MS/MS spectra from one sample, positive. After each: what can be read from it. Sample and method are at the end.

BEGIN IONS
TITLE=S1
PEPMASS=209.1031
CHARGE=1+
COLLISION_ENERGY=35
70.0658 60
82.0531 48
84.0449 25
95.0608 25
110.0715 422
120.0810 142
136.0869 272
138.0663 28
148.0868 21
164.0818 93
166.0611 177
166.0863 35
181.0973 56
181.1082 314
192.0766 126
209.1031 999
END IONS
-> Composition C9H13N4O2+; not identified further. Class: Carboxylic acids and derivatives. (p = 1.00). RT 256 s.
Annotated peaks: m/z 70.0658 C4H8N+ (C5H5N3O2 lost) | m/z 84.0449 C4H6NO+ (C5H7N3O lost) | m/z 95.0608 C5H7N2+ (C4H6N2O2 lost) | m/z 110.0715 C5H8N3+ (C4H5NO2 lost) | m/z 120.0810 C8H10N+ (CH3N3O2 lost) | m/z 136.0869 C7H10N3+ (C2H3NO2 lost) | m/z 138.0663 C6H8N3O+ (C3H5NO lost) | m/z 148.0868 C8H10N3+ (CH3NO2 lost) | m/z 164.0818 C8H10N3O+ (CH3NO lost) | m/z 166.0611 C7H8N3O2+ (C2H5N lost) | m/z 181.1082 C8H13N4O+ (CO lost) | m/z 192.0766 C9H10N3O2+ (NH3 lost) | m/z 209.1031 C9H13N4O2+ precursor

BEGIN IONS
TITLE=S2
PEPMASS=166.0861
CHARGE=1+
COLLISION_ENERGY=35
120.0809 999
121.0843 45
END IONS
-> [M+H]+, C9H11NO2, NC(Cc1ccccc1)C(=O)O, Phenylalanine [level 2]. (Organic acids and derivatives / Carboxylic acids and derivatives). RT 246 s.
Annotated peaks: m/z 120.0809 C8H10N+ (CH2O2 lost)

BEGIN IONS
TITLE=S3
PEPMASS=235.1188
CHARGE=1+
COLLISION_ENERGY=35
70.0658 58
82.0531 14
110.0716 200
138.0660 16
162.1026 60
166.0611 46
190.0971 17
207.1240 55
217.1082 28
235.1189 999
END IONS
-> Level 2: Cyclo(his-pro) | C11H14N4O2 | [M+H]+ | O=C1NC(Cc2cnc[nH]2)C(=O)N2CCCC12. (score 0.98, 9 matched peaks). RT 261 s.
Annotated peaks: m/z 70.0658 C4H8N+ (C7H7N3O2 lost) | m/z 110.0716 C5H8N3+ (C6H7NO2 lost) | m/z 138.0660 C6H8N3O+ (C5H7NO lost) | m/z 162.1026 C9H12N3+ (C2H3NO2 lost) | m/z 166.0611 C7H8N3O2+ (C4H7N lost) | m/z 190.0971 C10H12N3O+ (CH3NO lost) | m/z 207.1240 C10H15N4O+ (CO lost) | m/z 217.1082 C11H13N4O+ (H2O lost) | m/z 235.1189 C11H15N4O2+ precursor

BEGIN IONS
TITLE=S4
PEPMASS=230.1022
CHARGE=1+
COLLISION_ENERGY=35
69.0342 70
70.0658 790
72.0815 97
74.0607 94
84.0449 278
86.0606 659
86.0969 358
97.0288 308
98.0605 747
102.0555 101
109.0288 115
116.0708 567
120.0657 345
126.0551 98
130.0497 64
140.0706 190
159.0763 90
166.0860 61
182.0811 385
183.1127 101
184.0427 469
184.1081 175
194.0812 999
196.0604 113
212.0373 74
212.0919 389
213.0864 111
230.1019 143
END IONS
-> Best ion formula, uncertain: C10H16NO5+. (p = 0.58). RT 260 s.
Annotated peaks: m/z 69.0342 C4H5O+ (C6H11NO4 lost) | m/z 70.0658 C4H8N+ (C6H8O5 lost) | m/z 72.0815 C4H10N+ (C6H6O5 lost) | m/z 74.0607 C3H8NO+ (C7H8O4 lost) | m/z 84.0449 C4H6NO+ (C6H10O4 lost) | m/z 86.0606 C4H8NO+ (C6H8O4 lost) | m/z 86.0969 C5H12N+ (C5H4O5 lost) | m/z 97.0288 C5H5O2+ (C5H11NO3 lost) | m/z 98.0605 C5H8NO+ (C5H8O4 lost) | m/z 102.0555 C4H8NO2+ (C6H8O3 lost) | m/z 109.0288 C6H5O2+ (C4H11NO3 lost) | m/z 116.0708 C5H10NO2+ (C5H6O3 lost) | m/z 120.0657 C4H10NO3+ (C6H6O2 lost) | m/z 126.0551 C6H8NO2+ (C4H8O3 lost) | m/z 130.0497 C5H8NO3+ (C5H8O2 lost) | m/z 140.0706 C7H10NO2+ (C3H6O3 lost) | m/z 166.0860 C9H12NO2+ (CH2O2 + H2O lost) | m/z 182.0811 C9H12NO3+ (CH4O2 lost) | m/z 194.0812 C10H12NO3+ (2 H2O lost) | m/z 196.0604 C9H10NO4+ (CH6O lost) | m/z 212.0919 C10H14NO4+ (H2O lost) | m/z 230.1019 C10H16NO5+ precursor

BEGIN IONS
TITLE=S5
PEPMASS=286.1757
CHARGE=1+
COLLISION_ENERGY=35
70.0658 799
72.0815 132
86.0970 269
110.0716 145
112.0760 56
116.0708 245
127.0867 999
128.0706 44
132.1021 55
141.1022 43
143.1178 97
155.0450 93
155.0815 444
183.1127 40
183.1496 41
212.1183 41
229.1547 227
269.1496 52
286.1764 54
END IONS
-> Likely formula C13H23N3O4 ([M+H]+, ion C13H24N3O4+). (p = 0.96). RT 257 s.
Annotated peaks: m/z 70.0658 C4H8N+ | m/z 72.0815 C4H10N+ | m/z 86.0970 C5H12N+ | m/z 110.0716 C5H8N3+ (C8H16O4 lost) | m/z 112.0760 C6H10NO+ (C7H14N2O3 lost) | m/z 116.0708 C5H10NO2+ (C8H14N2O2 lost) | m/z 127.0867 C6H11N2O+ (C7H13NO3 lost) | m/z 128.0706 C6H10NO2+ (C7H14N2O2 lost) | m/z 132.1021 C6H14NO2+ (C7H10N2O2 lost) | m/z 141.1022 C7H13N2O+ (C6H11NO3 lost) | m/z 143.1178 C7H15N2O+ (C6H9NO3 lost) | m/z 155.0450 C6H7N2O3+ (C7H17NO lost) | m/z 155.0815 C7H11N2O2+ (C6H13NO2 lost) | m/z 183.1127 C9H15N2O2+ (C4H9NO2 lost) | m/z 183.1496 C10H19N2O+ (C3H5NO3 lost) | m/z 229.1547 C11H21N2O3+ (C2H3NO lost) | m/z 269.1496 C13H21N2O4+ (NH3 lost) | m/z 286.1764 C13H24N3O4+ precursor
Chance of each structure for C13H23N3O4 [M+H]+: Gly-Pro-Ile, CCC(C)C(NC(=O)C1CCCN1C(=O)CN)C(=O)O: 0.15 | Gly-Pro-Leu, CC(C)CC(NC(=O)C1CCCN1C(=O)CN)C(=O)O: 0.10 | other: 0.75

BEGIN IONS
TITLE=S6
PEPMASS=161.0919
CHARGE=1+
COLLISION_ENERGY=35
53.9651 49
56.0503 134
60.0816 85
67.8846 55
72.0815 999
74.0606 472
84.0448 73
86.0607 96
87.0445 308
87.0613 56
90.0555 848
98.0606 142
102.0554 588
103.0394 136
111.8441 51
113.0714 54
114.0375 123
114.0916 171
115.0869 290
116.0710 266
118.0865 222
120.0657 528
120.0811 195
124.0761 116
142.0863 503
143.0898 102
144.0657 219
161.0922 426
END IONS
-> Composition C6H13N2O3+; not identified further. (p = 1.00). RT 253 s.
Annotated peaks: m/z 56.0503 C3H6N+ (C3H7NO3 lost) | m/z 60.0816 C3H10N+ (C3H3NO3 lost) | m/z 72.0815 C4H10N+ (C2H3NO3 lost) | m/z 74.0606 C3H8NO+ (C3H5NO2 lost) | m/z 84.0448 C4H6NO+ (C2H7NO2 lost) | m/z 86.0607 C4H8NO+ (C2H5NO2 lost) | m/z 87.0445 C4H7O2+ (C2H6N2O lost) | m/z 90.0555 C3H8NO2+ (C3H5NO lost) | m/z 98.0606 C5H8NO+ (CH5NO2 lost) | m/z 102.0554 C4H8NO2+ (C2H5NO lost) | m/z 103.0394 C4H7O3+ (C2H6N2 lost) | m/z 113.0714 C5H9N2O+ (CH4O2 lost) | m/z 115.0869 C5H11N2O+ (CH2O2 lost) | m/z 116.0710 C5H10NO2+ (CH3NO lost) | m/z 118.0865 C5H12NO2+ (HNCO lost) | m/z 120.0657 C4H10NO3+ (C2H3N lost) | m/z 144.0657 C6H10NO3+ (NH3 lost) | m/z 161.0922 C6H13N2O3+ precursor

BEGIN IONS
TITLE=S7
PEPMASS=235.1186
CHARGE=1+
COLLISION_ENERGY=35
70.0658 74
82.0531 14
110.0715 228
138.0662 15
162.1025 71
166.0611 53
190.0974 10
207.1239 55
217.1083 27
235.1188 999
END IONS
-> Level 2: Cyclo(his-pro) | C11H14N4O2 | [M+H]+ | O=C1NC(Cc2cnc[nH]2)C(=O)N2CCCC12. (Carboxylic acids and derivatives). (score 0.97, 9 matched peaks). RT 251 s.
Annotated peaks: m/z 70.0658 C4H8N+ (C7H7N3O2 lost) | m/z 110.0715 C5H8N3+ (C6H7NO2 lost) | m/z 138.0662 C6H8N3O+ (C5H7NO lost) | m/z 162.1025 C9H12N3+ (C2H3NO2 lost) | m/z 166.0611 C7H8N3O2+ (C4H7N lost) | m/z 190.0974 C10H12N3O+ (CH3NO lost) | m/z 207.1239 C10H15N4O+ (CO lost) | m/z 217.1083 C11H13N4O+ (H2O lost) | m/z 235.1188 C11H15N4O2+ precursor

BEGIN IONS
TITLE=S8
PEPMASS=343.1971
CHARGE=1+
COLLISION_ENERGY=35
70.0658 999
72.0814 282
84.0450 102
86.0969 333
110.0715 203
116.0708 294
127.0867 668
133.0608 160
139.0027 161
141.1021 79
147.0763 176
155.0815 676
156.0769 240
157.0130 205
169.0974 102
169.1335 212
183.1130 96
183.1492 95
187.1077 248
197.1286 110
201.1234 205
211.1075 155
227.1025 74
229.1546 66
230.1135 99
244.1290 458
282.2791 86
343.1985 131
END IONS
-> Likely formula C15H26N4O5 ([M+H]+, ion C15H27N4O5+). (p = 0.99). RT 258 s.
Annotated peaks: m/z 70.0658 C4H8N+ | m/z 72.0814 C4H10N+ | m/z 84.0450 C4H6NO+ | m/z 86.0969 C5H12N+ | m/z 110.0715 C5H8N3+ | m/z 116.0708 C5H10NO2+ | m/z 127.0867 C6H11N2O+ | m/z 133.0608 C4H9N2O3+ | m/z 141.1021 C7H13N2O+ | m/z 147.0763 C5H11N2O3+ (C10H16N2O2 lost) | m/z 155.0815 C7H11N2O2+ (C8H16N2O3 lost) | m/z 156.0769 C6H10N3O2+ (C9H17NO3 lost) | m/z 157.0130 C6H5O5+ (C9H22N4 lost) | m/z 169.0974 C8H13N2O2+ (C7H14N2O3 lost) | m/z 169.1335 C9H17N2O+ (C6H10N2O4 lost) | m/z 183.1130 C9H15N2O2+ (C6H12N2O3 lost) | m/z 183.1492 C10H19N2O+ (C5H8N2O4 lost) | m/z 187.1077 C8H15N2O3+ (C7H12N2O2 lost) | m/z 197.1286 C10H17N2O2+ (C5H10N2O3 lost) | m/z 201.1234 C9H17N2O3+ (C6H10N2O2 lost) | m/z 211.1075 C10H15N2O3+ (C5H12N2O2 lost) | m/z 227.1025 C10H15N2O4+ (C5H12N2O lost) | m/z 229.1546 C11H21N2O3+ (C4H6N2O2 lost) | m/z 230.1135 C9H16N3O4+ (C6H11NO lost) | m/z 244.1290 C10H18N3O4+ (C5H9NO lost) | m/z 343.1985 C15H27N4O5+ precursor

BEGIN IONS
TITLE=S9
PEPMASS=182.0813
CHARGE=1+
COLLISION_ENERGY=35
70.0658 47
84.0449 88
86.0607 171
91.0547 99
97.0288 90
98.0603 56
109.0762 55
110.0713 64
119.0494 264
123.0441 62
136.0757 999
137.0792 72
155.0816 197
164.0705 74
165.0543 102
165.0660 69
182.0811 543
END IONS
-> Composition C9H12NO3+; not identified further. Class: Carboxylic acids and derivatives. (p = 1.00). RT 261 s.
Annotated peaks: m/z 70.0658 C4H8N+ (C5H4O3 lost) | m/z 84.0449 C4H6NO+ (C5H6O2 lost) | m/z 86.0607 C4H8NO+ (C5H4O2 lost) | m/z 91.0547 C7H7+ (C2H5NO3 lost) | m/z 97.0288 C5H5O2+ (C4H7NO lost) | m/z 98.0603 C5H8NO+ (C4H4O2 lost) | m/z 119.0494 C8H7O+ (CH5NO2 lost) | m/z 123.0441 C7H7O2+ (C2H5NO lost) | m/z 136.0757 C8H10NO+ (CH2O2 lost) | m/z 164.0705 C9H10NO2+ (H2O lost) | m/z 165.0543 C9H9O3+ (NH3 lost) | m/z 182.0811 C9H12NO3+ precursor

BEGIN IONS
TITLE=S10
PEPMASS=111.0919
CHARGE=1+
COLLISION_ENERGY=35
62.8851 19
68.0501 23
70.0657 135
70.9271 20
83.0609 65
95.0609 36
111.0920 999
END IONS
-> Composition C6H11N2+; not identified further. (p = 0.99). RT 258 s.
Annotated peaks: m/z 68.0501 C4H6N+ (C2H5N lost) | m/z 70.0657 C4H8N+ (C2H3N lost) | m/z 83.0609 C4H7N2+ (C2H4 lost) | m/z 95.0609 C5H7N2+ (CH4 lost) | m/z 111.0920 C6H11N2+ precursor

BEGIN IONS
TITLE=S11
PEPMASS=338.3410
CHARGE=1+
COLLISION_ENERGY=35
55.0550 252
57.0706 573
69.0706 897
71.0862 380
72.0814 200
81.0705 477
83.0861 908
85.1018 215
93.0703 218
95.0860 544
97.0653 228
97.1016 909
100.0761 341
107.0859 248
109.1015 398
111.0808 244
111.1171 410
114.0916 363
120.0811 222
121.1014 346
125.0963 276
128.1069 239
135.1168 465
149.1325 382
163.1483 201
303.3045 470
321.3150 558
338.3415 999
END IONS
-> Composition C22H44NO+; not identified further. Class: Fatty Acyls. (p = 1.00). RT 248 s.
Annotated peaks: m/z 55.0550 C4H7+ | m/z 57.0706 C4H9+ | m/z 69.0706 C5H9+ | m/z 71.0862 C5H11+ | m/z 72.0814 C4H10N+ | m/z 81.0705 C6H9+ | m/z 83.0861 C6H11+ | m/z 85.1018 C6H13+ | m/z 93.0703 C7H9+ | m/z 95.0860 C7H11+ | m/z 97.0653 C6H9O+ | m/z 97.1016 C7H13+ | m/z 100.0761 C5H10NO+ | m/z 107.0859 C8H11+ | m/z 109.1015 C8H13+ | m/z 111.0808 C7H11O+ | m/z 111.1171 C8H15+ | m/z 114.0916 C6H12NO+ | m/z 121.1014 C9H13+ | m/z 125.0963 C8H13O+ | m/z 128.1069 C7H14NO+ | m/z 135.1168 C10H15+ | m/z 149.1325 C11H17+ (C11H27NO lost) | m/z 163.1483 C12H19+ (C10H25NO lost) | m/z 303.3045 C22H39+ (H2O + NH3 lost) | m/z 321.3150 C22H41O+ (NH3 lost) | m/z 338.3415 C22H44NO+ precursor

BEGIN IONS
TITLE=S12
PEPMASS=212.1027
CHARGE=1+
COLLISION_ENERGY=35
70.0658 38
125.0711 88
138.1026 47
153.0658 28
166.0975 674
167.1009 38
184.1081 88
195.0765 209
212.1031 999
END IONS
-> Composition C9H14N3O3+; not identified further. Class: Carboxylic acids and derivatives. (p = 1.00). RT 246 s.
Annotated peaks: m/z 70.0658 C4H8N+ (C5H6N2O3 lost) | m/z 125.0711 C6H9N2O+ (C3H5NO2 lost) | m/z 138.1026 C7H12N3+ (C2H2O3 lost) | m/z 153.0658 C7H9N2O2+ (C2H5NO lost) | m/z 166.0975 C8H12N3O+ (CH2O2 lost) | m/z 184.1081 C8H14N3O2+ (CO lost) | m/z 195.0765 C9H11N2O3+ (NH3 lost) | m/z 212.1031 C9H14N3O3+ precursor

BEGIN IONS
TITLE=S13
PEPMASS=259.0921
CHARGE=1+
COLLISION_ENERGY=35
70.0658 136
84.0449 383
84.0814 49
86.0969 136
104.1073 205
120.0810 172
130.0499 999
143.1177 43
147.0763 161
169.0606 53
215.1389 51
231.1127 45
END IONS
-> Composition C10H15N2O6+; not identified further. (p = 0.98). RT 256 s.
Annotated peaks: m/z 70.0658 C4H8N+ (C6H7NO6 lost) | m/z 84.0449 C4H6NO+ (C6H9NO5 lost) | m/z 84.0814 C5H10N+ (C5H5NO6 lost) | m/z 86.0969 C5H12N+ (C5H3NO6 lost) | m/z 120.0810 C8H10N+ (C2H5NO6 lost) | m/z 130.0499 C5H8NO3+ (C5H7NO3 lost) | m/z 143.1177 C7H15N2O+ (C3O5 lost) | m/z 147.0763 C5H11N2O3+ (C5H4O3 lost) | m/z 169.0606 C7H9N2O3+ (C3H6O3 lost)

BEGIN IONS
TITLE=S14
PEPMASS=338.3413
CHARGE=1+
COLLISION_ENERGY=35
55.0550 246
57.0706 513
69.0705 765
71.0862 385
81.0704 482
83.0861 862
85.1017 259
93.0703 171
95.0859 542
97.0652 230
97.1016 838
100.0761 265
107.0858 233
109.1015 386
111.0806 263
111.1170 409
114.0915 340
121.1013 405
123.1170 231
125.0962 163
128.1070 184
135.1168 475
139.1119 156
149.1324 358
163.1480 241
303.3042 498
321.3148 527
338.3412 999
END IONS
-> Composition C22H44NO+; not identified further. Class: Fatty Acyls. (p = 1.00). RT 258 s.
Annotated peaks: m/z 55.0550 C4H7+ | m/z 57.0706 C4H9+ | m/z 69.0705 C5H9+ | m/z 71.0862 C5H11+ | m/z 81.0704 C6H9+ | m/z 83.0861 C6H11+ | m/z 85.1017 C6H13+ | m/z 93.0703 C7H9+ | m/z 95.0859 C7H11+ | m/z 97.0652 C6H9O+ | m/z 97.1016 C7H13+ | m/z 100.0761 C5H10NO+ | m/z 107.0858 C8H11+ | m/z 109.1015 C8H13+ | m/z 111.0806 C7H11O+ | m/z 111.1170 C8H15+ | m/z 114.0915 C6H12NO+ | m/z 121.1013 C9H13+ | m/z 123.1170 C9H15+ | m/z 125.0962 C8H13O+ | m/z 128.1070 C7H14NO+ | m/z 135.1168 C10H15+ | m/z 139.1119 C9H15O+ (C13H29N lost) | m/z 149.1324 C11H17+ (C11H27NO lost) | m/z 163.1480 C12H19+ (C10H25NO lost) | m/z 303.3042 C22H39+ (H2O + NH3 lost) | m/z 321.3148 C22H41O+ (NH3 lost) | m/z 338.3412 C22H44NO+ precursor

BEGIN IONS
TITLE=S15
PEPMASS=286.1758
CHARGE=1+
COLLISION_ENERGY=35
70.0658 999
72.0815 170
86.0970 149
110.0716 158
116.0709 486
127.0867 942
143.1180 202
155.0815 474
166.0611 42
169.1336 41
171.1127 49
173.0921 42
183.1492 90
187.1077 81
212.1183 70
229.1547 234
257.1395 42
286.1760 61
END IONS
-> Likely formula C13H23N3O4 ([M+H]+, ion C13H24N3O4+). (p = 0.99). RT 246 s.
Annotated peaks: m/z 70.0658 C4H8N+ | m/z 72.0815 C4H10N+ | m/z 86.0970 C5H12N+ | m/z 110.0716 C5H8N3+ (C8H16O4 lost) | m/z 116.0709 C5H10NO2+ (C8H14N2O2 lost) | m/z 127.0867 C6H11N2O+ (C7H13NO3 lost) | m/z 143.1180 C7H15N2O+ (C6H9NO3 lost) | m/z 155.0815 C7H11N2O2+ (C6H13NO2 lost) | m/z 169.1336 C9H17N2O+ (C4H7NO3 lost) | m/z 171.1127 C8H15N2O2+ (C5H9NO2 lost) | m/z 173.0921 C7H13N2O3+ (C6H11NO lost) | m/z 183.1492 C10H19N2O+ (C3H5NO3 lost) | m/z 187.1077 C8H15N2O3+ (C5H9NO lost) | m/z 229.1547 C11H21N2O3+ (C2H3NO lost) | m/z 286.1760 C13H24N3O4+ precursor

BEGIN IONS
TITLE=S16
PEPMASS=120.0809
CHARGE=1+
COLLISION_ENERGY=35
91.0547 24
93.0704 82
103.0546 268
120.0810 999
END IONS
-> Composition C8H10N+; not identified further. Possibly formed in the source. (p = 1.00). RT 245 s.
Annotated peaks: m/z 91.0547 C7H7+ (CH3N lost) | m/z 93.0704 C7H9+ (HCN lost) | m/z 103.0546 C8H7+ (NH3 lost) | m/z 120.0810 C8H10N+ precursor

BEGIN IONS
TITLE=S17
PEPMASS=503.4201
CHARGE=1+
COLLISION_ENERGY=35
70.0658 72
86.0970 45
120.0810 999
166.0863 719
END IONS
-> Likely formula C31H51NO3 ([M+NH4]+, ion C31H55N2O3+). Class: Carboxylic acids and derivatives. (p = 0.93). RT 259 s.
Annotated peaks: m/z 70.0658 C4H8N+ | m/z 86.0970 C5H12N+ | m/z 120.0810 C8H10N+ | m/z 166.0863 C9H12NO2+

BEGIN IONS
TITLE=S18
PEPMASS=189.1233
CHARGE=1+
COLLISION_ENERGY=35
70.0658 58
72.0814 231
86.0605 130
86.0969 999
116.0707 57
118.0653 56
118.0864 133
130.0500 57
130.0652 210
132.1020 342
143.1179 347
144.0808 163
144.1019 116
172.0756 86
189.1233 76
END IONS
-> Composition C8H17N2O3+; not identified further. Class: Carboxylic acids and derivatives. (p = 1.00). RT 255 s.
Annotated peaks: m/z 70.0658 C4H8N+ (C4H9NO3 lost) | m/z 72.0814 C4H10N+ (C4H7NO3 lost) | m/z 86.0605 C4H8NO+ (C4H9NO2 lost) | m/z 86.0969 C5H12N+ (C3H5NO3 lost) | m/z 116.0707 C5H10NO2+ (C3H7NO lost) | m/z 118.0653 C8H8N+ (H9NO3 lost) | m/z 118.0864 C5H12NO2+ (C3H5NO lost) | m/z 130.0500 C5H8NO3+ (C3H9N lost) | m/z 132.1020 C6H14NO2+ (C2H3NO lost) | m/z 143.1179 C7H15N2O+ (CH2O2 lost) | m/z 144.1019 C7H14NO2+ (CH3NO lost) | m/z 189.1233 C8H17N2O3+ precursor

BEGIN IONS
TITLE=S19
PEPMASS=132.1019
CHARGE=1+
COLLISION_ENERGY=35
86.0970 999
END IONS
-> Composition C6H14NO2+; not identified further. (p = 1.00). RT 255 s.
Annotated peaks: m/z 86.0970 C5H12N+ (CH2O2 lost)

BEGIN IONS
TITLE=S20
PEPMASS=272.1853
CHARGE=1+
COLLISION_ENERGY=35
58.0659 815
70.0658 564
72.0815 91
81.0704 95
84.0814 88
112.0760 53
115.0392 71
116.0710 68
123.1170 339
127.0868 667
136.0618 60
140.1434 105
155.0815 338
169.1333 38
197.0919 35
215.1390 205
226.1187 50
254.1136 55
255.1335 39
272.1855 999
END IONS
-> Likely formula C14H25NO4 ([M+H]+, ion C14H26NO4+). (p = 0.96). RT 259 s.
Annotated peaks: m/z 58.0659 C3H8N+ | m/z 70.0658 C4H8N+ | m/z 72.0815 C4H10N+ | m/z 81.0704 C6H9+ (C8H17NO4 lost) | m/z 84.0814 C5H10N+ (C9H16O4 lost) | m/z 112.0760 C6H10NO+ (C8H16O3 lost) | m/z 115.0392 C5H7O3+ (C9H19NO lost) | m/z 116.0710 C5H10NO2+ (C9H16O2 lost) | m/z 123.1170 C9H15+ (C5H11NO4 lost) | m/z 136.0618 C4H10NO4+ (C10H16 lost) | m/z 140.1434 C9H18N+ (C5H8O4 lost) | m/z 272.1855 C14H26NO4+ precursor
Chance of each structure for C14H25NO4 [M+H]+: CC1(C)CC(OC(=O)CCCC(=O)O)CC(C)(C)N1: 0.41 | COC(=O)CCC(=O)OC1CC(C)(C)NC(C)(C)C1: 0.22 | CC(CC(=O)OC1CC(C)(C)NC(C)(C)C1)C(=O)O: 0.06 | other: 0.31

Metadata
Organism: Bacteroides fragilis
Mass spectrometer: Thermo Q-Exactive HF
This injection: treatment: 13C-labelled inulin tracer; method: HILIC-HRMS; material: microbial cells; strain: ATCC 25285; time: 24 h
Data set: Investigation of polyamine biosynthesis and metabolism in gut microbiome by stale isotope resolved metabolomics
